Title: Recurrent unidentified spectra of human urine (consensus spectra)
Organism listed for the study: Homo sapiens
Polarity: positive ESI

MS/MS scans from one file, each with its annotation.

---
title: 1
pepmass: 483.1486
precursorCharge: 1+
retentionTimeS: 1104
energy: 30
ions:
- [119.011, 14, "C5H4NaO2+"]
- [130.050, 6]
- [279.091, 4]
- [289.105, 7, "C14H18NaO5+"]
- [307.053, 6]
- [307.084, 3]
- [307.116, 100, "C14H20NaO6+"]
- [307.187, 3]
- [325.063, 18]
- [330.965, 5]
- [373.126, 4, "C18H22NaO7+"]
- [403.138, 12]
- [465.138, 6, "C20H26NaO11+ (H2O lost)"]
- [483.149, 38, "C20H28NaO12+ (precursor)"]
ID: Composition C20H28NaO12+; not identified further. Estimated probability 0.99.

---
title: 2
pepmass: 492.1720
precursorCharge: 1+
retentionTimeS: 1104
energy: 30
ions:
- [55.055, 3]
- [92.096, 3]
- [210.921, 3]
- [221.082, 9, "C12H13O4+"]
- [239.092, 41, "C12H15O5+"]
- [263.092, 17, "C14H15O5+"]
- [275.060, 6]
- [281.103, 100, "C14H17O6+"]
- [290.033, 4]
- [293.069, 4]
- [299.113, 21, "C14H19O7+"]
- [316.092, 3]
- [316.156, 4]
- [317.070, 9]
- [358.024, 6]
- [421.116, 4]
ID: C20H30NO13+; most likely C20H26O13 as [M+NH4]+. No structure assigned. Estimated probability 0.96.

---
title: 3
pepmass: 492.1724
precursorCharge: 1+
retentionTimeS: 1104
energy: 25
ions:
- [131.963, 3]
- [239.092, 7, "C12H15O5+"]
- [263.092, 10, "C14H15O5+"]
- [281.103, 100, "C14H17O6+"]
- [295.089, 5]
- [299.113, 27, "C14H19O7+"]
- [317.072, 6, "C9H17O12+"]
- [358.022, 7]
- [466.155, 5, "C18H28NO13+ (C2H2 lost)"]
ID: C20H30NO13+; most likely C20H26O13 as [M+NH4]+. No structure assigned. Estimated probability 0.93.

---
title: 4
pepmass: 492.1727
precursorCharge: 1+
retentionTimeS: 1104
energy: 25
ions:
- [55.971, 4]
- [86.026, 3]
- [123.966, 4]
- [221.081, 5, "C12H13O4+"]
- [239.092, 27, "C12H15O5+"]
- [263.092, 13, "C14H15O5+"]
- [275.059, 6]
- [281.103, 100, "C14H17O6+"]
- [293.070, 4]
- [299.113, 36, "C14H19O7+"]
- [317.070, 7]
- [323.342, 4]
- [358.024, 4]
- [367.708, 4]
- [429.008, 3]
- [429.836, 4]
- [439.125, 7, "C20H23O11+ (2 H2O + NH3 lost)"]
ID: C20H30NO13+; most likely C20H26O13 as [M+NH4]+. No structure assigned. Estimated probability 0.91.

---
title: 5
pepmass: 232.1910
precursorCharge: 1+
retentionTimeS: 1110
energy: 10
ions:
- [172.170, 15, "C10H22NO+ (C2H4O2 lost)"]
- [174.128, 4]
- [178.226, 1]
- [186.091, 2]
- [190.945, 1]
- [208.955, 5]
- [232.191, 100, "C12H26NO3+ (precursor)"]
ID: Composition C12H26NO3+; not identified further. Likely class: Carboxylic acids and derivatives. Estimated probability 0.98.

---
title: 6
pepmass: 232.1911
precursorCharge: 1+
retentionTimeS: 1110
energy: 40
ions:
- [56.965, 4]
- [62.060, 4]
- [69.070, 8, "C5H9+"]
- [74.060, 6, "C3H8NO+"]
- [84.960, 5]
- [91.054, 5, "C7H7+"]
- [105.070, 5, "C8H9+"]
- [132.081, 4]
- [154.159, 3]
- [172.170, 100, "C10H22NO+ (C2H4O2 lost)"]
- [174.128, 21]
- [208.955, 6]
ID: C12H26NO3+; most likely C12H25NO3 as [M+H]+. No structure assigned. Estimated probability 0.97.

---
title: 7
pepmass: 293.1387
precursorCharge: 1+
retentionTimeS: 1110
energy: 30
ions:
- [81.070, 3]
- [151.076, 6, "C9H11O2+"]
- [169.086, 3]
- [197.081, 100, "C10H13O4+ (C6H8O lost)"]
- [217.086, 5, "C13H13O3+ (C3H8O2 lost)"]
- [261.112, 8, "C15H17O4+ (CH4O lost)"]
ID: Composition C16H21O5+; not identified further. Estimated probability 0.99.

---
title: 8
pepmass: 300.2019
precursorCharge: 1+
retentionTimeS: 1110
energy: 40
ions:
- [56.965, 6]
- [61.037, 4]
- [69.070, 5, "C5H9+"]
- [75.947, 4]
- [85.029, 23, "C4H5O2+"]
- [87.044, 4, "C4H7O2+"]
- [89.060, 100, "C4H9O2+"]
- [110.097, 24]
- [117.070, 6, "C9H9+"]
- [130.065, 9]
- [133.086, 19, "C6H13O3+"]
- [138.091, 4]
- [152.027, 4]
- [156.102, 33, "C8H14NO2+"]
- [180.057, 4]
- [197.945, 4]
- [199.076, 6]
- [209.095, 4]
- [277.112, 5]
ID: Composition C12H30NO7+; not identified further. Estimated probability 0.93.

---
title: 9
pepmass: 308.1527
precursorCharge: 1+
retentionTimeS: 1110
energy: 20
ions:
- [67.054, 5, "C5H7+"]
- [81.070, 24, "C6H9+"]
- [85.029, 6, "C4H5O2+"]
- [90.977, 4]
- [122.027, 5, "C3H8NO2S+"]
- [123.117, 100, "C9H15+"]
- [141.128, 78, "C9H17O+"]
- [187.133, 6, "C10H19O3+"]
- [249.110, 19]
- [285.101, 6]
- [291.126, 14, "C13H23O5S+ (NH3 lost)"]
ID: Composition C13H26NO5S+; not identified further. Estimated probability 0.95.

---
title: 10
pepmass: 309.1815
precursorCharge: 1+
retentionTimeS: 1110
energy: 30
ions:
- [55.055, 19, "C4H7+"]
- [83.086, 22, "C6H11+"]
- [126.092, 100, "C7H12NO+"]
- [166.087, 35, "C9H12NO2+"]
- [291.171, 17, "C16H23N2O3+ (H2O lost)"]
ID: C16H25N2O4+ fits the precursor and fragments; [M+H]+ of C16H24N2O4. Structure not assigned.

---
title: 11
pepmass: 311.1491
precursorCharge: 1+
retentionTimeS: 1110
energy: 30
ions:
- [56.965, 4]
- [84.960, 5]
- [107.085, 4]
- [133.101, 3]
- [151.076, 3]
- [169.086, 4, "C9H13O3+"]
- [197.081, 100, "C10H13O4+"]
- [198.084, 5]
- [206.050, 6]
- [222.045, 4]
- [223.112, 5]
- [251.096, 5]
- [261.113, 4]
- [265.159, 8]
- [269.106, 14]
- [283.170, 6]
- [287.118, 6]
- [311.145, 3]
ID: C16H23O6+; most likely C16H22O6 as [M+H]+. No structure assigned. Estimated probability 0.92.
Structure candidates for C16H22O6 [M+H]+, most likely first: COc1c(O)c(C)c(CC=C(C)CCC(=O)O)c(O)c1OC: 0.09; COc1c(O)c(C)c2c(c1OC)OC(C)(CCC(=O)O)CC2: 0.03; none of these: 0.88

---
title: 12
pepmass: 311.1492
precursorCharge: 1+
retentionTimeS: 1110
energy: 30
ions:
- [81.070, 3]
- [107.086, 3]
- [169.086, 3]
- [197.081, 100, "C10H13O4+"]
- [206.050, 5]
- [251.096, 6]
- [261.112, 4]
- [265.159, 5]
- [269.106, 10]
- [287.116, 5]
ID: C16H23O6+; most likely C16H22O6 as [M+H]+. No structure assigned. Estimated probability 0.94.
Structure candidates for C16H22O6 [M+H]+, most likely first: COc1c(O)c(C)c(CC=C(C)CCC(=O)O)c(O)c1OC: 0.10; COc1c(O)c(C)c2c(c1OC)OC(C)(CCC(=O)O)CC2: 0.03; none of these: 0.87

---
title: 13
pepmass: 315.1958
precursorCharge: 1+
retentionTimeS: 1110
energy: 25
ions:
- [147.081, 6, "C10H11O+"]
- [173.096, 4, "C12H13O+"]
- [187.112, 100, "C13H15O+"]
- [199.112, 6, "C14H15O+"]
- [213.128, 5, "C15H17O+"]
- [226.090, 4]
- [227.143, 4, "C16H19O+ (C4H8O2 lost)"]
- [232.928, 4]
- [251.899, 7]
- [269.190, 16, "C19H25O+ (CH2O2 lost)"]
- [269.909, 3]
- [297.186, 4, "C20H25O2+ (H2O lost)"]
- [315.195, 63, "C20H27O3+ (precursor)"]
ID: Composition C20H27O3+; not identified further. Estimated probability 0.99.

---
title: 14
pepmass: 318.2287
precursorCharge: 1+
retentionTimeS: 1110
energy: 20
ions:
- [60.081, 3, "C3H10N+"]
- [85.029, 13, "C4H5O2+"]
- [126.022, 2]
- [135.117, 1, "C10H15+"]
- [139.112, 2, "C9H15O+"]
- [145.050, 6, "C6H9O4+"]
- [156.074, 1]
- [206.929, 2]
- [232.051, 2]
- [241.144, 4, "C13H21O4+ (C3H11NO lost)"]
- [248.046, 2]
- [254.894, 1]
- [258.030, 10]
- [259.155, 3, "C13H23O5+ (C3H9N lost)"]
- [260.046, 19]
- [276.041, 6]
- [289.906, 2]
- [295.090, 18]
- [295.123, 2]
- [300.052, 1]
- [301.056, 1]
- [318.228, 100, "C16H32NO5+ (precursor)"]
ID: Fragments are those of a acylcarnitine. Mass fits CAR 9:0;O, C16H31NO5, as [M+H]+.

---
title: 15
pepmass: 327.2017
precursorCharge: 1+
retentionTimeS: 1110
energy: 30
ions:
- [87.044, 5, "C4H7O2+"]
- [89.060, 100, "C4H9O2+ from *CCOCCO"]
- [98.984, 6]
- [131.049, 6, "C9H7O+"]
- [133.086, 27, "C6H13O3+ from *CCOCCOCCO"]
- [137.060, 4]
- [149.060, 7, "C9H9O2+"]
- [163.076, 5, "C10H11O2+"]
- [277.086, 4]
- [280.906, 6]
- [286.105, 3]
- [298.916, 4]
- [304.115, 4]
- [309.112, 4]
ID: C14H30O8, seen as [M+H]+; assigned to heptaethylene glycol, OCCOCCOCCOCCOCCOCCOCCO. Estimated probability 0.99.
Structure candidates for C14H30O8 [M+H]+, most likely first: heptaethylene glycol, OCCOCCOCCOCCOCCOCCOCCO: 0.99; none of these: 0.01

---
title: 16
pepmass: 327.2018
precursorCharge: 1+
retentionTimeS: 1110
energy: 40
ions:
- [67.054, 4, "C5H7+"]
- [81.070, 4, "C6H9+"]
- [87.044, 4]
- [89.060, 100, "C4H9O2+ from *CCOCCO"]
- [93.070, 5, "C7H9+"]
- [98.984, 9]
- [107.049, 5, "C7H7O+"]
- [131.049, 16, "C9H7O+"]
- [132.969, 6]
- [133.086, 7, "C6H13O3+ from *CCOCCOCCO"]
- [137.060, 5, "C8H9O2+"]
- [149.060, 5, "C9H9O2+"]
- [163.075, 4]
- [191.016, 4]
- [191.064, 48]
- [197.082, 4]
- [201.036, 5]
- [203.052, 4]
- [252.910, 7]
- [277.087, 4]
- [280.905, 4]
- [291.102, 4]
ID: C14H30O8, seen as [M+H]+; assigned to heptaethylene glycol, OCCOCCOCCOCCOCCOCCOCCO. Estimated probability 1.00.
Structure candidates for C14H30O8 [M+H]+, most likely first: heptaethylene glycol, OCCOCCOCCOCCOCCOCCOCCO: 1.00; none of these: 0.00

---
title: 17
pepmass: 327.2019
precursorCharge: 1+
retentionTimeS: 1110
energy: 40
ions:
- [84.960, 3]
- [87.044, 4, "C4H7O2+"]
- [89.060, 100, "C4H9O2+ from *CCOCCO"]
- [98.984, 10]
- [103.054, 3]
- [131.049, 21, "C9H7O+"]
- [133.086, 10, "C6H13O3+ from *CCOCCOCCO"]
- [137.059, 7, "C8H9O2+"]
- [147.044, 5, "C9H7O2+"]
- [178.225, 4]
- [231.080, 6]
- [233.036, 3]
- [249.091, 4]
- [252.910, 5]
- [277.086, 5]
- [280.905, 4]
ID: C14H30O8, seen as [M+H]+; assigned to heptaethylene glycol, OCCOCCOCCOCCOCCOCCOCCO. Estimated probability 0.94.
Structure candidates for C14H30O8 [M+H]+, most likely first: heptaethylene glycol, OCCOCCOCCOCCOCCOCCOCCO: 0.94; none of these: 0.06

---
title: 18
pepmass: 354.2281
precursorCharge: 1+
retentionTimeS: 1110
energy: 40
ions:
- [55.054, 7, "C4H7+"]
- [60.081, 9, "C3H10N+"]
- [85.029, 100, "C4H5O2+"]
- [91.054, 14, "C7H7+"]
- [93.070, 12, "C7H9+"]
- [105.070, 11, "C8H9+"]
- [117.070, 6, "C9H9+"]
- [133.101, 25, "C10H13+"]
- [135.081, 6, "C9H11O+"]
- [144.102, 6, "C7H14NO2+"]
- [147.117, 8, "C11H15+"]
- [151.112, 7, "C10H15O+"]
- [175.112, 8, "C12H15O+"]
- [193.123, 6, "C12H17O2+"]
- [218.905, 12]
- [246.900, 7]
- [251.096, 8]
- [295.085, 12]
- [308.900, 16]
- [313.096, 11]
- [313.134, 8]
- [331.108, 6]
ID: Lipid: CAR 12:3;O (C19H31NO5, [M+H]+).

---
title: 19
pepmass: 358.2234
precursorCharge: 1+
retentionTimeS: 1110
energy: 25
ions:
- [60.081, 7, "C3H10N+"]
- [85.029, 20, "C4H5O2+"]
- [89.060, 5, "C4H9O2+"]
- [119.086, 2, "C9H11+"]
- [133.087, 3, "C6H13O3+"]
- [133.102, 24, "C10H13+"]
- [137.096, 4, "C9H13O+"]
- [144.102, 3, "C7H14NO2+"]
- [148.004, 9]
- [151.112, 10, "C10H15O+"]
- [161.096, 7, "C11H13O+"]
- [179.107, 25, "C11H15O2+"]
- [182.996, 2]
- [205.016, 3]
- [221.011, 5]
- [223.027, 5]
- [232.131, 2]
- [239.128, 9, "C13H19O4+"]
- [281.139, 4, "C15H21O5+ (C3H11NO lost)"]
- [311.057, 3]
- [329.068, 3]
- [358.223, 100, "C18H32NO6+ (precursor)"]
ID: acylcarnitine; CAR 11:2;O2; C18H31NO6; [M+H]+. Only the carbons, unsaturation and extra oxygens of the chain are known.

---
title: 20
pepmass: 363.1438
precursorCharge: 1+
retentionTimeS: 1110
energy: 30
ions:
- [141.018, 7, "C6H5O4+"]
- [159.117, 100, "C12H15+"]
- [160.120, 17]
ID: Composition C19H23O7+; not identified further. Estimated probability 0.98.
